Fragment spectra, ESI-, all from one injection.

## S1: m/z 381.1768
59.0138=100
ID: Composition C16H29O10-; not identified further. (p = 0.94). CE 27.5.
Peak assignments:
  59.0138 C2H3O2-

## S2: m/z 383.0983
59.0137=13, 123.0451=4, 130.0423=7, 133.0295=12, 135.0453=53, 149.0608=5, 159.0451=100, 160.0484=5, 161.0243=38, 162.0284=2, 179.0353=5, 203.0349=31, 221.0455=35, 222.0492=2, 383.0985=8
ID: Likely formula C17H20O10 ([M-H]-, ion C17H19O10-). (p = 0.93). CE 27.5.
Peak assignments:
  59.0137 C2H3O2-
  133.0295 C8H5O2-
  135.0453 C8H7O2-
  149.0608 C9H9O2-
  159.0451 C10H7O2-
  161.0243 C9H5O3-
  179.0353 C9H7O4-
  203.0349 C11H7O4- loss of C6H12O6
  221.0455 C11H9O5- loss of C6H10O5
  383.0985 C17H19O10- precursor
Possible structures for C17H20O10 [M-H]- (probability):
  O=C(C=Cc1ccc(O)c(O)c1)CC(=O)OC1OC(CO)C(O)C(O)C1O (in silico), p=0.09
  CC(=O)Oc1cc(C=CC(=O)O)ccc1OC1OC(CO)C(O)C(O)C1O, p=0.06
  O=C(O)CC1(O)C(=O)Cc2ccc(OC3OC(CO)C(O)C(O)C3O)cc21, p=0.06
  not listed, p=0.79

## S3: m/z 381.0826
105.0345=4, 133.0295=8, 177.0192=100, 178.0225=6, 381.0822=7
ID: Likely formula C17H18O10 ([M-H]-, ion C17H17O10-). Class: Coumarins and derivatives. (p = 0.99). CE 27.5.
Peak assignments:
  133.0295 C8H5O2-
  177.0192 C9H5O4-
  381.0822 C17H17O10- precursor
Possible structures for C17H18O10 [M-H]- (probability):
  CC(=O)OCC1OC(Oc2cc3oc(=O)ccc3cc2O)C(O)C(O)C1O (in silico), p=0.09
  CC(=O)OCC1OC(Oc2c(O)ccc3ccc(=O)oc23)C(O)C(O)C1O, p=0.04
  not listed, p=0.87

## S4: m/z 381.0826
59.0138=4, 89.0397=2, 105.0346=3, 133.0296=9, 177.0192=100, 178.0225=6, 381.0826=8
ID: Likely formula C17H18O10 ([M-H]-, ion C17H17O10-). Class: Coumarins and derivatives. (p = 0.99). CE 27.5.
Peak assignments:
  133.0296 C8H5O2-
  177.0192 C9H5O4-
  381.0826 C17H17O10- precursor
Possible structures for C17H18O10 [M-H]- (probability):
  CC(=O)OCC1OC(Oc2cc3oc(=O)ccc3cc2O)C(O)C(O)C1O (in silico), p=0.09
  CC(=O)OCC1OC(Oc2c(O)ccc3ccc(=O)oc23)C(O)C(O)C1O, p=0.04
  not listed, p=0.87

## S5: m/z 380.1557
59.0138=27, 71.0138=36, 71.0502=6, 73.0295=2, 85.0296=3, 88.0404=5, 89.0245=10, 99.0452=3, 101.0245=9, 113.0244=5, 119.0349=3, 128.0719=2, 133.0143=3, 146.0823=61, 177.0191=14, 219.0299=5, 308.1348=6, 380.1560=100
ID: Composition C15H26NO10-; not identified further. Class: Fatty Acyls. (p = 1.00). CE 27.5.
Peak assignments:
  59.0138 C2H3O2-
  71.0138 C3H3O2-
  71.0502 C4H7O-
  85.0296 C4H5O2-
  88.0404 C3H6NO2-
  89.0245 C3H5O3-
  99.0452 C5H7O2-
  101.0245 C4H5O3-
  113.0244 C5H5O3-
  119.0349 C4H7O4-
  128.0719 C6H10NO2-
  133.0143 C4H5O5-
  146.0823 C6H12NO3-
  177.0191 C9H5O4-
  308.1348 C12H22NO8- loss of C3H4O2
  380.1560 C15H26NO10- precursor

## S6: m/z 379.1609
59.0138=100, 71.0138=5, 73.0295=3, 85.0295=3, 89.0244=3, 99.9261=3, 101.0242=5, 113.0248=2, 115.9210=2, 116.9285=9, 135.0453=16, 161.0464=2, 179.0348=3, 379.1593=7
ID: Tentative composition C16H27O10-. (p = 0.83). CE 27.5.
Peak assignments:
  59.0138 C2H3O2-
  71.0138 C3H3O2-
  101.0242 C4H5O3-
  135.0453 C8H7O2-
  379.1593 C16H27O10- precursor

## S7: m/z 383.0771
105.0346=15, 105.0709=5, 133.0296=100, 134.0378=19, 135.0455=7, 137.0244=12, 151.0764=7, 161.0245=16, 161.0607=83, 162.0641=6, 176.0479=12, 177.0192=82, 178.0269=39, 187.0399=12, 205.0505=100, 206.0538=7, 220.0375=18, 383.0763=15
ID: Composition C20H15O8-; not identified further. (p = 0.98). CE 27.5.
Peak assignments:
  105.0346 C7H5O-
  105.0709 C8H9-
  133.0296 C8H5O2-
  134.0378 C8H6O2-•
  135.0455 C8H7O2-
  137.0244 C7H5O3-
  161.0245 C9H5O3-
  161.0607 C10H9O2-
  176.0479 C10H8O3-•
  177.0192 C9H5O4-
  178.0269 C9H6O4-•
  187.0399 C11H7O3- loss of C9H8O5
  205.0505 C11H9O4- loss of C9H6O4
  220.0375 C11H8O5-•
  383.0763 C20H15O8- precursor

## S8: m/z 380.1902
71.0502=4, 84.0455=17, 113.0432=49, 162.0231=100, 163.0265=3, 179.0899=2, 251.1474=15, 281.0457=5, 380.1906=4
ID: Likely formula C20H31NO4S ([M-H]-, ion C20H30NO4S-). Class: Carboxylic acids and derivatives. (p = 0.79). CE 27.5.
Peak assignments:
  84.0455 C4H6NO-
  113.0432 C6H9S-
  162.0231 C5H8NO3S-
  251.1474 C15H23OS- loss of C5H7NO3
  380.1906 C20H30NO4S- precursor
Possible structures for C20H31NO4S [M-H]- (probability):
  CC(=O)NC(CSCc1cc(C(C)(C)C)c(O)c(C(C)(C)C)c1)C(=O)O, p=0.16
  not listed, p=0.84

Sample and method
Source given for the study: Ficus carica
Acquired on: Q Exactive
Project: Reference metabolome of Ficus carica, several tissues, redundant spectra removed
